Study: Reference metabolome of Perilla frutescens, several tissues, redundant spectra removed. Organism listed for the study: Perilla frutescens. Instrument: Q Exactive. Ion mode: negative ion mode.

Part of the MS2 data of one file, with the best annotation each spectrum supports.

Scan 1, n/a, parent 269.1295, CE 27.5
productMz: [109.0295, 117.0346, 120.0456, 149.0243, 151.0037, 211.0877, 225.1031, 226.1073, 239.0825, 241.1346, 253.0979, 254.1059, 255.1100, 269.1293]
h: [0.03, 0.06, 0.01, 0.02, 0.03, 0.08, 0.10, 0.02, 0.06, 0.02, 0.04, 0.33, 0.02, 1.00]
ion: ["C6H5O2-", "C8H5O-", null, null, null, "C13H11N2O-", "C14H13N2O-", null, "C14H11N2O2-", "C15H17N2O-", null, "C15H14N2O2-•", null, "precursor"]
Annotation: C16H17N2O2-; most likely C16H18N2O2 as [M-H]-. No structure assigned. Estimated probability 0.94.
Chance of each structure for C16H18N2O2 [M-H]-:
  CC(C)C=c1c(=O)[nH]c(=Cc2ccccc2)c(=O)n1C (0.12)
  CC(C)C=c1[nH]c(=O)c(=Cc2ccccc2)n(C)c1=O (0.07)
  something else (0.81)

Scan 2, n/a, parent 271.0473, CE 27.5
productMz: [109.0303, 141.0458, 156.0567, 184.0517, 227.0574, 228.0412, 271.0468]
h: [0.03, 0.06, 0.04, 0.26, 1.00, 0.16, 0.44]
ion: [null, "C9H5N2-", "C9H6N3-", "C10H6N3O-", "C11H7N4O2-", "C11H6N3O3-", "precursor"]
Annotation: C12H7N4O4-; most likely C12H8N4O4 as [M-H]-. No structure assigned. Estimated probability 0.97.

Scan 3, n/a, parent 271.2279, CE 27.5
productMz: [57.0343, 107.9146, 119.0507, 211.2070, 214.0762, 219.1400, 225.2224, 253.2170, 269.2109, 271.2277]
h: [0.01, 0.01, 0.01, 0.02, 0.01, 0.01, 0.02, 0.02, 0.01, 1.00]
ion: ["C3H5O-", null, null, "C14H27O-", null, null, "C15H29O-", "C16H29O2-", null, "precursor"]
Annotation: The ion is C16H31O3-. Likely class: Fatty Acyls. Estimated probability 1.00.

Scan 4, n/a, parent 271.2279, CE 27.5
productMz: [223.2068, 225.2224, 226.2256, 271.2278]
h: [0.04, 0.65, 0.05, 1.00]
ion: ["C15H27O-", "C15H29O-", null, "precursor"]
Annotation: The ion is C16H31O3-. Likely class: Fatty Acyls. Estimated probability 1.00.

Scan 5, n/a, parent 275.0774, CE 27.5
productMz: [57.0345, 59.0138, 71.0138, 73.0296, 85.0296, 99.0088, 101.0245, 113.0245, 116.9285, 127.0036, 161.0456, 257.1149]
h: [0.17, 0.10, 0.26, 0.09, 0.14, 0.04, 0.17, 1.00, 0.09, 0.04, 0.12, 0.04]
ion: ["C3H5O-", "C2H3O2-", "C3H3O2-", "C3H5O2-", "C4H5O2-", "C4H3O3-", "C4H5O3-", "C5H5O3-", null, null, "C6H9O5-", null]
Annotation: C11H15O8-; most likely C11H16O8 as [M-H]-. No structure assigned. Estimated probability 0.97.

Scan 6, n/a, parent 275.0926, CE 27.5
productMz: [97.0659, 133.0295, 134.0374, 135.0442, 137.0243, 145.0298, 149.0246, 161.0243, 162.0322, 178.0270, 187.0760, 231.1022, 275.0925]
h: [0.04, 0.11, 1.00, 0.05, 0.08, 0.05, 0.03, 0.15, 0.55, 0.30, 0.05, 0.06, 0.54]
ion: [null, "C8H5O2-", "C8H6O2-•", null, "C7H5O3-", "C9H5O2-", null, "C9H5O3-", "C9H6O3-•", "C9H6O4-•", "C12H11O2-", null, "precursor"]
Annotation: C15H15O5-; most likely C15H16O5 as [M-H]-. No structure assigned. Estimated probability 0.97.

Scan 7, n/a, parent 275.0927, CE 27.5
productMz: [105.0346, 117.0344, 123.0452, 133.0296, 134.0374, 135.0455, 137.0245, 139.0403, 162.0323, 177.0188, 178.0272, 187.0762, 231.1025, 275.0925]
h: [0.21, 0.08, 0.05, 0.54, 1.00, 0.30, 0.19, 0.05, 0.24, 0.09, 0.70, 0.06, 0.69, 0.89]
ion: ["C7H5O-", "C8H5O-", "C7H7O2-", "C8H5O2-", "C8H6O2-•", "C8H7O2-", "C7H5O3-", "C7H7O3-", "C9H6O3-•", "C9H5O4-", "C9H6O4-•", "C12H11O2-", "C14H15O3-", "precursor"]
Annotation: C15H15O5-; most likely C15H16O5 as [M-H]-. No structure assigned. Estimated probability 0.99.

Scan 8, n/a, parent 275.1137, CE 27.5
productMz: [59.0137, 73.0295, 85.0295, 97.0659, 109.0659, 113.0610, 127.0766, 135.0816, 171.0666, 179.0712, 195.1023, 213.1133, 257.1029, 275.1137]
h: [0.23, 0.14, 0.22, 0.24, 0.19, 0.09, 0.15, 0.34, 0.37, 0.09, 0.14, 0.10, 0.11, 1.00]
ion: ["C2H3O2-", "C3H5O2-", "C4H5O2-", "C6H9O-", "C7H9O-", "C6H9O2-", "C7H11O2-", "C9H11O-", "C8H11O4-", "C10H11O3-", "C11H15O3-", "C11H17O4-", "C12H17O6-", "precursor"]
Annotation: The ion is C12H19O7-. Estimated probability 1.00.
